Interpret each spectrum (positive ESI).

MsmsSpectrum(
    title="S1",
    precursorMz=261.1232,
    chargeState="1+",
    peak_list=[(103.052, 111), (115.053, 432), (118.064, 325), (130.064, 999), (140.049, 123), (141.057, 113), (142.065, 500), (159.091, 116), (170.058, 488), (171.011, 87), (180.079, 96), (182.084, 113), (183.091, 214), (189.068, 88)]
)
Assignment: Ion C14H17N2O3+, likely [M+H]+ of C14H16N2O3; structure open. Estimated probability 0.97. It comes off at 3.2 min.
Annotated peaks: 115.053: C9H7+; 118.064: C8H8N+; 130.064: C9H8N+; 140.049: C10H6N+; 142.065: C10H8N+; 159.091: C10H11N2+; 180.079: C13H10N+ (CH7NO3 lost); 183.091: C12H11N2+ (C2H6O3 lost)

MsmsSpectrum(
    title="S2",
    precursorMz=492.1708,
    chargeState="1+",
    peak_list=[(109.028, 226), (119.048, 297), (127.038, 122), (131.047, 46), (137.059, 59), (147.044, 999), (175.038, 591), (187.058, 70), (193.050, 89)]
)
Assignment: Level 3: related to the [M+NH4]+ ion of Asperulosidic acid, CC(=O)OCC1=CC(O)C2C(C(=O)O)=COC(OC3OC(CO)C(O)C(O)C3O)C12, with +C2H2O (+42.0106 Da). Likely C20H26O13, observed as [M+NH4]+. The link is tentative. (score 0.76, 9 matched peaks). It comes off at 3.5 min.
Annotated peaks: 119.048: C8H7O+; 127.038: C6H7O3+; 137.059: C8H9O2+; 147.044: C9H7O2+; 175.038: C10H7O3+; 187.058: C8H11O5+; 193.050: C10H9O4+

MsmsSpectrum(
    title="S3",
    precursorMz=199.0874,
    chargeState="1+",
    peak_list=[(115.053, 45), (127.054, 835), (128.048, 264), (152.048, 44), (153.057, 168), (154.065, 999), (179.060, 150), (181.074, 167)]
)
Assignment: Ion C12H11N2O+, likely [M+H]+ of C12H10N2O; structure open. Estimated probability 0.93. It comes off at 3.5 min.
Annotated peaks: 115.053: C9H7+ (C3H4N2O lost); 127.054: C10H7+ (C2H4N2O lost); 128.048: C9H6N+ (C3H5NO lost); 152.048: C11H6N+ (CH5NO lost); 154.065: C11H8N+ (CH3NO lost); 181.074: C12H9N2+ (H2O lost)

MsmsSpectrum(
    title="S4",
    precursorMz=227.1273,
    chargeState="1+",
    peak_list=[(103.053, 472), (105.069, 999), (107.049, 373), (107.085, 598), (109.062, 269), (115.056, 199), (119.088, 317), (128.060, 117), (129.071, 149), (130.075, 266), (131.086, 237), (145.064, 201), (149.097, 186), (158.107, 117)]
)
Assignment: Ion C12H19O4+, likely [M+H]+ of C12H18O4; structure open. Estimated probability 0.96. It comes off at 3.8 min.
Ranked candidates for C12H18O4 [M+H]+: 12-hydroxyjasmonic acid, O=C(O)CC1CCC(=O)C1CC=CCCO, p=0.04; CC1(O)CC2C3COC(O3)C3(C)OC1CC23, p=0.04; acremine A, CC(C)(O)C=CC1=CC(=O)C(C)(O)CC1O, p=0.03; something else, p=0.89
Annotated peaks: 103.053: C8H7+; 105.069: C8H9+; 107.049: C7H7O+; 107.085: C8H11+; 131.086: C10H11+ (C2H8O4 lost); 145.064: C10H9O+ (C2H10O3 lost); 149.097: C10H13O+ (C2H6O3 lost)

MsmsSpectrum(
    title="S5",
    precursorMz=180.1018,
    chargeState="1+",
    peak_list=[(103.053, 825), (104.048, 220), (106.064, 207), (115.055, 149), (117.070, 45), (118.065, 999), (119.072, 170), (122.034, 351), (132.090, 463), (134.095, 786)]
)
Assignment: Ion C10H14NO2+, likely [M+H]+ of C10H13NO2; structure open. Estimated probability 0.92. It comes off at 3.9 min.
Ranked candidates for C10H13NO2 [M+H]+: N-Methylphenylalanine, CNC(Cc1ccccc1)C(=O)O, p=0.45; fusaric acid, CCCCc1ccc(C(=O)O)nc1, p=0.10; something else, p=0.45
Annotated peaks: 103.053: C8H7+ (C2H7NO2 lost); 104.048: C7H6N+ (C3H8O2 lost); 106.064: C7H8N+ (C3H6O2 lost); 117.070: C9H9+ (CH5NO2 lost); 118.065: C8H8N+ (C2H6O2 lost); 134.095: C9H12N+ (CH2O2 lost)

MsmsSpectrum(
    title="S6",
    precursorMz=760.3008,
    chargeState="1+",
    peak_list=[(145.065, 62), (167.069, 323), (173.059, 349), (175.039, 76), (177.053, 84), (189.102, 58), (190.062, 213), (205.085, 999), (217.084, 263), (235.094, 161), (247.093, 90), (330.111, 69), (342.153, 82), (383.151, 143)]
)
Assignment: Level 3: C34H46O18 | [M+NH4]+ | Eleutheroside E or isomer | COc1cc(C2OCC3C(c4cc(OC)c(OC5OC(CO)C(O)C(O)C5O)c(OC)c4)OCC23)cc(OC)c1OC1OC(CO)C(O)C(O)C1O. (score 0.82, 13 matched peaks). It comes off at 4.0 min.
Annotated peaks: 167.069: C9H11O3+; 173.059: C11H9O2+; 205.085: C12H13O3+; 217.084: C13H13O3+; 235.094: C13H15O4+; 330.111: C21H16NO3+

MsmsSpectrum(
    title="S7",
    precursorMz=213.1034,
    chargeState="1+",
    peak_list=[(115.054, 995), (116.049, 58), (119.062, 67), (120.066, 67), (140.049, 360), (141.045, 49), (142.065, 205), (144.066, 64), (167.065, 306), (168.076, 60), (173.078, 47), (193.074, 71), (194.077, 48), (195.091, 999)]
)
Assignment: Ion C13H13N2O+, likely [M+H]+ of C13H12N2O; structure open. Estimated probability 0.97. It comes off at 4.0 min.
Ranked candidates for C13H12N2O [M+H]+: Cordysinin C, CC(O)c1nccc2c1[nH]c1ccccc12, p=0.49; 2-(9H-beta-Carbolin-1-yl)ethanol, OCCc1nccc2c1[nH]c1ccccc12, p=0.07; 2-(1H-perimidin-2-yl)ethanol, OCCC1=Nc2cccc3cccc(c23)N1, p=0.06; 1-(1H-perimidin-2-yl)ethanol, CC(O)C1=Nc2cccc3cccc(c23)N1, p=0.05; something else, p=0.33
Annotated peaks: 115.054: C9H7+ (C4H6N2O lost); 116.049: C8H6N+ (C5H7NO lost); 140.049: C10H6N+ (C3H7NO lost); 141.045: C9H5N2+ (C4H8O lost); 142.065: C10H8N+ (C3H5NO lost); 195.091: C13H11N2+ (H2O lost)

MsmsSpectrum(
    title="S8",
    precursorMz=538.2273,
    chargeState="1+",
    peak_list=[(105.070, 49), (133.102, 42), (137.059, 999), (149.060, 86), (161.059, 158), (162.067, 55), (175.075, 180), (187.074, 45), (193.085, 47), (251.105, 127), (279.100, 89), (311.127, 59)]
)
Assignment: Formula C26H32O11, ion [M+NH4]+. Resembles Dehydrodiconiferyl alcohol 4-O-beta-D-glucopyranoside (COc1cc(C2Oc3c(OC)cc(C=CCO)cc3C2CO)ccc1OC1OC(CO)C(O)C(O)C1O) but not peak for peak; possibly an isomer. It comes off at 4.3 min.
Annotated peaks: 137.059: C8H9O2+; 149.060: C9H9O2+; 161.059: C10H9O2+; 175.075: C11H11O2+; 187.074: C12H11O2+; 193.085: C11H13O3+; 251.105: C17H15O2+; 279.100: C18H15O3+; 311.127: C19H19O4+

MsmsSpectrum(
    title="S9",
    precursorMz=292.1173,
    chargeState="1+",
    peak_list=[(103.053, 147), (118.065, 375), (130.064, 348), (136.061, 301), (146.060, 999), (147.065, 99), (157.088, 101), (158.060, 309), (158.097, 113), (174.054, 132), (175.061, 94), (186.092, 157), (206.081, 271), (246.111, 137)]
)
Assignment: Ion C15H18NO5+, likely [M+H]+ of C15H17NO5; structure open. Estimated probability 0.83. It comes off at 4.6 min.
Annotated peaks: 103.053: C8H7+; 118.065: C8H8N+; 130.064: C9H8N+; 136.061: C4H10NO4+; 146.060: C9H8NO+; 158.060: C10H8NO+; 158.097: C11H12N+; 174.054: C10H8NO2+; 175.061: C7H11O5+; 186.092: C12H12NO+; 206.081: C11H12NO3+ (C4H6O2 lost); 246.111: C14H16NO3+ (CH2O2 lost)

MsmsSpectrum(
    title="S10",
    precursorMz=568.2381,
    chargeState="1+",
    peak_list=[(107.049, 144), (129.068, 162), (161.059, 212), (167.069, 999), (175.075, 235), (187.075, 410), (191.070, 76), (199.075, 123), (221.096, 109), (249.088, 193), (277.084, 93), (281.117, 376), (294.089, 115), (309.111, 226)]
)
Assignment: Ion C27H38NO12+, likely [M+NH4]+ of C27H34O12; structure open. Estimated probability 0.94. It comes off at 4.7 min.
Ranked candidates for C27H34O12 [M+NH4]+: COc1cc(C2Oc3c(OC)cc(C=CCOC4OC(CO)C(O)C(O)C4O)cc3C2CO)cc(OC)c1O (in silico), p=0.13; Scorzonoside, COc1cc(C2Oc3c(OC)cc(C=CCO)cc3C2CO)cc(OC)c1OC1OC(CO)C(O)C(O)C1O, p=0.07; something else, p=0.80
Annotated peaks: 107.049: C7H7O+; 129.068: C10H9+; 161.059: C10H9O2+; 167.069: C9H11O3+; 175.075: C11H11O2+; 187.075: C12H11O2+; 191.070: C11H11O3+; 199.075: C13H11O2+; 221.096: C16H13O+; 249.088: C17H13O2+; 277.084: C18H13O3+; 281.117: C18H17O3+; 294.089: C21H12NO+; 309.111: C19H17O4+

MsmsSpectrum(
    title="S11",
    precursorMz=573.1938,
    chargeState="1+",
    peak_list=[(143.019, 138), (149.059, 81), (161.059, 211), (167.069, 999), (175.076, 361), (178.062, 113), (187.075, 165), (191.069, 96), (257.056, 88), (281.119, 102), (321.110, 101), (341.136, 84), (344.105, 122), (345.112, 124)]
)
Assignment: Ion C27H34NaO12+, likely [M+Na]+ of C27H34O12; structure open. Another ion of the same compound would help confirm this. Estimated probability 0.91. It comes off at 4.7 min.
Annotated peaks: 143.019: C2H7O7+; 149.059: C9H9O2+; 161.059: C10H9O2+; 167.069: C9H11O3+; 175.076: C11H11O2+; 187.075: C12H11O2+; 191.069: C11H11O3+; 257.056: C16H10NaO2+; 345.112: C13H22NaO9+

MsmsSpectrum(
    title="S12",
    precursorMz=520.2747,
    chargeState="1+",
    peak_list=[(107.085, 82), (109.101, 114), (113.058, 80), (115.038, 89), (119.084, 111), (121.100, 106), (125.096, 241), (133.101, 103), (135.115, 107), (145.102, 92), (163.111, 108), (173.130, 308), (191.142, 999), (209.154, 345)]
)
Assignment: Ion C24H42NO11+, likely [M+NH4]+ of C24H38O11; structure open. Estimated probability 0.99. It comes off at 4.9 min.
Ranked candidates for C24H38O11 [M+NH4]+: CC1=C(C=CC(C)OC2OC(COC3OCC(O)C(O)C3O)C(O)C(O)C2O)C(C)(C)CC(=O)C1, p=0.08; CC1=C(C=CC(C)OC2OC(CO)C(O)C(O)C2OC2OCC(O)(CO)C2O)C(C)(C)CC(=O)C1, p=0.03; something else, p=0.89
Annotated peaks: 107.085: C8H11+; 109.101: C8H13+; 115.038: C5H7O3+; 119.084: C9H11+; 125.096: C8H13O+; 163.111: C11H15O+; 191.142: C13H19O+; 209.154: C13H21O2+

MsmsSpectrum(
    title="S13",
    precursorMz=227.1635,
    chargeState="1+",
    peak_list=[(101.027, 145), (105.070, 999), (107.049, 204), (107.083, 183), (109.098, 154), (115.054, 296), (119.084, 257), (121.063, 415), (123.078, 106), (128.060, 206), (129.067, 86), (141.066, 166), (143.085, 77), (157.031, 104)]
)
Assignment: The ion is C13H23O3+. Another ion of the same compound would help confirm this. Estimated probability 0.96. It comes off at 4.9 min.
Annotated peaks: 105.070: C8H9+; 107.049: C7H7O+; 115.054: C9H7+; 119.084: C9H11+; 143.085: C11H11+ (C2H12O3 lost)

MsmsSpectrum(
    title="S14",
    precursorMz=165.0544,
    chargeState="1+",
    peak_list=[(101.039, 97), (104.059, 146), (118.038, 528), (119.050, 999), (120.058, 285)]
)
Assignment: The ion is C9H9O3+. Estimated probability 1.00. It comes off at 5.0 min.
Annotated peaks: 101.039: C8H5+ (CH2O2 + H2O lost); 119.050: C8H7O+ (CH2O2 lost)

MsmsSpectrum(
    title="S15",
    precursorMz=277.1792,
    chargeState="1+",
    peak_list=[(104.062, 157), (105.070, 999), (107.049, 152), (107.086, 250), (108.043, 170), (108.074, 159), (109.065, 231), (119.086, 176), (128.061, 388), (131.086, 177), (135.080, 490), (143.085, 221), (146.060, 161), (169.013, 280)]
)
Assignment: The ion is C17H25O3+. Estimated probability 0.94. It comes off at 5.3 min.
Annotated peaks: 105.070: C8H9+; 107.049: C7H7O+; 107.086: C8H11+; 109.065: C7H9O+; 119.086: C9H11+; 131.086: C10H11+; 135.080: C9H11O+; 143.085: C11H11+

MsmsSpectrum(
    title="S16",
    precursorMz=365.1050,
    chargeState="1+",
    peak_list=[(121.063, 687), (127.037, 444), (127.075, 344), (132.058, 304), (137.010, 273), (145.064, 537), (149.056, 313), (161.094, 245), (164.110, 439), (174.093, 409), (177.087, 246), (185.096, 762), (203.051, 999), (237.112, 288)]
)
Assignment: Unassigned. It comes off at 5.7 min.

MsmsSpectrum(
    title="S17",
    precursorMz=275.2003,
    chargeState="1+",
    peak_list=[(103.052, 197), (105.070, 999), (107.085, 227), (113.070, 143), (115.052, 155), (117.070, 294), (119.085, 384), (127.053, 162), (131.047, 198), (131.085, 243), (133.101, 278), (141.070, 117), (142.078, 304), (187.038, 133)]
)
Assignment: The ion is C18H27O2+. Estimated probability 1.00. It comes off at 5.9 min.
Annotated peaks: 105.070: C8H9+; 107.085: C8H11+; 117.070: C9H9+; 119.085: C9H11+; 127.053: C10H7+; 131.085: C10H11+; 141.070: C11H9+

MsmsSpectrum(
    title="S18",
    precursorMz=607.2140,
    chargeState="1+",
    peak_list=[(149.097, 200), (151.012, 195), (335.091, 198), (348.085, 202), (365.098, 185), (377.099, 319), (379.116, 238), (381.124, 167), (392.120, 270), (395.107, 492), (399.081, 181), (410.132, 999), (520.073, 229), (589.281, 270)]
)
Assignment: Unknown. It comes off at 5.9 min.

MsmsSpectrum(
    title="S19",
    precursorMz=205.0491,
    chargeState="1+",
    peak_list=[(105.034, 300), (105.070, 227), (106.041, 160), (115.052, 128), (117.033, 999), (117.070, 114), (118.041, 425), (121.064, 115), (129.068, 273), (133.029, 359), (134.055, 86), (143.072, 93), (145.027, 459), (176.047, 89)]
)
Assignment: The ion is C11H9O4+. Estimated probability 0.96. It comes off at 6.3 min.
Ranked candidates for C11H8O4 [M+H]+: 8-methoxy-2-oxochromene-6-carbaldehyde, COc1cc(C=O)cc2ccc(=O)oc12, p=0.39; methyl 2-oxochromene-7-carboxylate, COC(=O)c1ccc2ccc(=O)oc2c1, p=0.13; 8-methoxy-2-oxochromene-5-carbaldehyde, COc1ccc(C=O)c2ccc(=O)oc12, p=0.06; methyl 2-oxochromene-4-carboxylate, COC(=O)c1cc(=O)oc2ccccc12, p=0.05; Cerbinal, COC(=O)c1cocc2c(C=O)ccc1-2, p=0.04; something else, p=0.33
Annotated peaks: 105.034: C7H5O+; 105.070: C8H9+ (C3O4 lost); 117.033: C8H5O+ (C3H4O3 lost); 117.070: C9H9+ (C2O4 lost); 121.064: C8H9O+ (C3O3 lost); 133.029: C8H5O2+ (C3H4O2 lost); 145.027: C9H5O2+ (C2H4O2 lost)

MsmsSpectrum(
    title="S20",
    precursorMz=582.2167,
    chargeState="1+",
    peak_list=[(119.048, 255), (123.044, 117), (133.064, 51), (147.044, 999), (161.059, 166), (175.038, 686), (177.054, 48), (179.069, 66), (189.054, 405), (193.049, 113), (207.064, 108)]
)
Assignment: Ion C27H36NO13+, likely [M+NH4]+ of C27H32O13; structure open. Class: Prenol lipids. Estimated probability 0.95. It comes off at 6.5 min.
Annotated peaks: 119.048: C8H7O+; 123.044: C7H7O2+; 133.064: C9H9O+; 147.044: C9H7O2+; 161.059: C10H9O2+; 175.038: C10H7O3+; 177.054: C10H9O3+; 179.069: C10H11O3+; 189.054: C11H9O3+; 193.049: C10H9O4+; 207.064: C11H11O4+

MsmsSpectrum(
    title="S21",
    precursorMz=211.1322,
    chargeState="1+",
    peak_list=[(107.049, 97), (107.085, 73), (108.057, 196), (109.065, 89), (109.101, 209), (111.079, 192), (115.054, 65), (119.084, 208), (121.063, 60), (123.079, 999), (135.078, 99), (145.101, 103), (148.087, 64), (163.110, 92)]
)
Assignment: Ion C12H19O3+, likely [M+H]+ of C12H18O3; structure open. Estimated probability 0.92. It comes off at 6.5 min.
Annotated peaks: 107.049: C7H7O+; 107.085: C8H11+; 109.065: C7H9O+; 109.101: C8H13+; 115.054: C9H7+ (C3H12O3 lost); 119.084: C9H11+ (C3H8O3 lost); 123.079: C8H11O+ (C4H8O2 lost); 145.101: C11H13+ (CH6O3 lost); 163.110: C11H15O+ (CH4O2 lost)

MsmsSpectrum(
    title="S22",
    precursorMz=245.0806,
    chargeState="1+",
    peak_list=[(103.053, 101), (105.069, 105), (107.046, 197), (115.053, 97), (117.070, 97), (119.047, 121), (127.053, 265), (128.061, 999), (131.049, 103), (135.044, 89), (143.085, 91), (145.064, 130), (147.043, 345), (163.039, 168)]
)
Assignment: Ion C14H13O4+, likely [M+H]+ of C14H12O4; structure open. Estimated probability 0.96. It comes off at 6.6 min.
Annotated peaks: 103.053: C8H7+; 105.069: C8H9+; 115.053: C9H7+; 117.070: C9H9+; 127.053: C10H7+; 131.049: C9H7O+; 135.044: C8H7O2+; 143.085: C11H11+; 145.064: C10H9O+; 147.043: C9H7O2+ (C5H6O2 lost); 163.039: C9H7O3+ (C5H6O lost)

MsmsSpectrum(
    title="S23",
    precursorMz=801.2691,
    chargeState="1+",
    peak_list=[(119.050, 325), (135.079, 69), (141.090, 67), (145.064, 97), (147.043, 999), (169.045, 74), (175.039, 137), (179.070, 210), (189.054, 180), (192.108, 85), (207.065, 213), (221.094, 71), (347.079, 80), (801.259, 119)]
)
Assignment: Not annotated. It comes off at 6.8 min.

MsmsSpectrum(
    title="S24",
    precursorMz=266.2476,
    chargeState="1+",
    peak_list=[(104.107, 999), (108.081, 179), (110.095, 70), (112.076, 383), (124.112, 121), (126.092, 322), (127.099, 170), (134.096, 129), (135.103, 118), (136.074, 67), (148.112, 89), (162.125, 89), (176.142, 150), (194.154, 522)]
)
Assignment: The ion is best explained as C17H32NO+. It comes off at 7.1 min.
Annotated peaks: 104.107: C5H14NO+; 108.081: C7H10N+; 110.095: C7H12N+; 112.076: C6H10NO+; 124.112: C8H14N+; 126.092: C7H12NO+; 134.096: C9H12N+; 194.154: C12H20NO+ (C5H12 lost)

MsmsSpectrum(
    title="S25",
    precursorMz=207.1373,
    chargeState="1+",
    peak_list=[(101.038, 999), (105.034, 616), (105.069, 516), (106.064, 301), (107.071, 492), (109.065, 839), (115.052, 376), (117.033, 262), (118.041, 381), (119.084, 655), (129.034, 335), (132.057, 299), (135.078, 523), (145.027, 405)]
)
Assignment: The ion is C13H19O2+. Estimated probability 0.96. It comes off at 7.2 min.
Annotated peaks: 101.038: C8H5+; 105.034: C7H5O+; 105.069: C8H9+; 109.065: C7H9O+ (C6H10O lost); 119.084: C9H11+ (C4H8O2 lost)

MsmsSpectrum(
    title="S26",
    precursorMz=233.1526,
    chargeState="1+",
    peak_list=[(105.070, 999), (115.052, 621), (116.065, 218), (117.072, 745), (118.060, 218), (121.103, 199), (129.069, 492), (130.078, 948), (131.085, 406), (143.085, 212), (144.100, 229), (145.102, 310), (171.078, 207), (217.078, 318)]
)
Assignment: The ion is C15H21O2+. Estimated probability 0.99. It comes off at 7.2 min.
Ranked candidates for C15H20O2 [M+H]+: Helenine, C=C1C(=O)OC2CC3(C)CCCC(C)C3=CC12, p=0.17; C=C1C(=O)OC2CC3=CCC(C)CC3(C)CC12, p=0.06; Frullanolide, C=C1C(=O)OC2C3=C(C)CCCC3(C)CCC12, p=0.06; something else, p=0.71
Annotated peaks: 105.070: C8H9+; 129.069: C10H9+; 131.085: C10H11+; 143.085: C11H11+ (C4H10O2 lost); 145.102: C11H13+ (C4H8O2 lost)

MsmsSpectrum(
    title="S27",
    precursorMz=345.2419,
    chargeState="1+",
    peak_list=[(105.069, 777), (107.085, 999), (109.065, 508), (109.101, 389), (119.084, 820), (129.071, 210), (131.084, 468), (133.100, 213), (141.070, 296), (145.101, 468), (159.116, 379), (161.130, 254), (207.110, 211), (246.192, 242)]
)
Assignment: The ion is C22H33O3+. Estimated probability 1.00. It comes off at 7.3 min.
Ranked candidates for C22H32O3 [M+H]+: Metenolone acetate, CC(=O)OC1CCC2C3CCC4CC(=O)C=C(C)C4(C)C3CCC12C, p=0.39; something else, p=0.61
Annotated peaks: 105.069: C8H9+; 107.085: C8H11+; 109.065: C7H9O+; 109.101: C8H13+; 119.084: C9H11+; 131.084: C10H11+; 141.070: C11H9+; 145.101: C11H13+; 159.116: C12H15+

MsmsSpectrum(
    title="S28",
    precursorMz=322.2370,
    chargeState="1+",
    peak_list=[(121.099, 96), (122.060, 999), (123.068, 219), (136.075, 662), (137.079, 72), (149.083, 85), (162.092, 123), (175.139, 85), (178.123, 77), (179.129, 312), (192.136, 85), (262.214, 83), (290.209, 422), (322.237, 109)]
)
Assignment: Ion C19H32NO3+, likely [M+H]+ of C19H31NO3; structure open. Estimated probability 0.99. It comes off at 7.5 min.
Ranked candidates for C19H31NO3 [M+H]+: methyl 12-(4-hydroxyanilino)dodecanoate, COC(=O)CCCCCCCCCCCNc1ccc(O)cc1, p=0.10; methyl 12-(5-hydroxy-6-methyl-2-pyridinyl)dodecanoate, COC(=O)CCCCCCCCCCCc1ccc(O)c(C)n1, p=0.05; Cc1nc(CCCCCCC(=O)CCCCCCO)ccc1O (in silico), p=0.05; something else, p=0.80
Annotated peaks: 122.060: C7H8NO+; 136.075: C8H10NO+; 162.092: C10H12NO+; 178.123: C11H16NO+; 192.136: C12H18NO+; 262.214: C17H28NO+ (C2H4O2 lost); 290.209: C18H28NO2+ (CH4O lost); 322.237: C19H32NO3+ (precursor)

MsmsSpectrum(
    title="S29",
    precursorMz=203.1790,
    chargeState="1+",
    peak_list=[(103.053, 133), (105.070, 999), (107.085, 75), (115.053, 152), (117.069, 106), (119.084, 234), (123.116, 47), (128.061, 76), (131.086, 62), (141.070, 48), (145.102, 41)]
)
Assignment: The ion is C15H23+. Estimated probability 0.96. It comes off at 7.9 min.
Annotated peaks: 103.053: C8H7+; 105.070: C8H9+ (C7H14 lost); 107.085: C8H11+ (C7H12 lost); 117.069: C9H9+ (C6H14 lost); 119.084: C9H11+ (C6H12 lost); 123.116: C9H15+ (C6H8 lost); 131.086: C10H11+ (C5H12 lost); 145.102: C11H13+ (C4H10 lost)

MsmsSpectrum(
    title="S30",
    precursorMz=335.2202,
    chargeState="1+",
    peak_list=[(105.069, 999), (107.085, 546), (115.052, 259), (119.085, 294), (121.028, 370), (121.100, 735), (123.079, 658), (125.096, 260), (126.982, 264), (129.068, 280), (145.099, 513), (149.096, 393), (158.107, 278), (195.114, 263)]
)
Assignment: Ion C20H31O4+, likely [M+H]+ of C20H30O4; structure open. Estimated probability 0.91. It comes off at 8.2 min.
Annotated peaks: 105.069: C8H9+; 107.085: C8H11+; 119.085: C9H11+; 121.028: C7H5O2+; 123.079: C8H11O+; 125.096: C8H13O+; 129.068: C10H9+; 145.099: C11H13+; 149.096: C10H13O+

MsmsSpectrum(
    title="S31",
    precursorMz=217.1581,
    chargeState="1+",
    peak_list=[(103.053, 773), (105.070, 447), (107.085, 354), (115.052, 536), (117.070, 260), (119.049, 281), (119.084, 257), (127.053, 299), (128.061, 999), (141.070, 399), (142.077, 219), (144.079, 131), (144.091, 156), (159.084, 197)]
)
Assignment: The ion is C15H21O+. Estimated probability 0.91. It comes off at 8.2 min.
Annotated peaks: 103.053: C8H7+; 105.070: C8H9+; 107.085: C8H11+; 117.070: C9H9+; 119.049: C8H7O+ (C7H14 lost); 119.084: C9H11+ (C6H10O lost)

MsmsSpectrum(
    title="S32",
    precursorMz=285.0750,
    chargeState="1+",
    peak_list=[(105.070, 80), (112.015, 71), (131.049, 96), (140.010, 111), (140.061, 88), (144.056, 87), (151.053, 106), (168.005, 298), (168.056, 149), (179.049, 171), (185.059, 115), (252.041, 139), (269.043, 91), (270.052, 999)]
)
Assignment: Ion C16H13O5+, likely [M+H]+ of C16H12O5; structure open. Estimated probability 1.00. It comes off at 8.3 min.
Ranked candidates for C16H12O5 [M+H]+: wogonin, COc1c(O)cc(O)c2c(=O)cc(-c3ccccc3)oc12, p=0.18; Oroxylin A, COc1c(O)cc2oc(-c3ccccc3)cc(=O)c2c1O, p=0.04; something else, p=0.78
Annotated peaks: 105.070: C8H9+; 131.049: C9H7O+; 151.053: C12H7+; 179.049: C13H7O+; 185.059: C12H9O2+; 269.043: C15H9O5+ (CH4 lost)

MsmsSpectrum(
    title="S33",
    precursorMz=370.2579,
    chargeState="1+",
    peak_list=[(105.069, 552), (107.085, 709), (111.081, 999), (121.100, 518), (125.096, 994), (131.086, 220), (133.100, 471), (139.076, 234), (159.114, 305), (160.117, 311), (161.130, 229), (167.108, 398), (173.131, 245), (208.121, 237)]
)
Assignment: The ion is C20H36NO5+. Estimated probability 0.97. It comes off at 8.3 min.
Annotated peaks: 105.069: C8H9+; 107.085: C8H11+; 111.081: C7H11O+; 125.096: C8H13O+; 131.086: C10H11+; 139.076: C8H11O2+; 173.131: C13H17+

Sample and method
Species: Oldenlandia diffusa
MS platform: 6545 Q-TOF LC/MS
Preparation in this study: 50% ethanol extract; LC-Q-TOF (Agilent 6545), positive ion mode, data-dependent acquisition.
Extract: 50% ethanol
Material: herbal medicine (traditional Chinese medicine) extract
Project: TCM BHSSC 50% EtOH extract Positive ion data
Tags: TCM, 50% EtOH extract
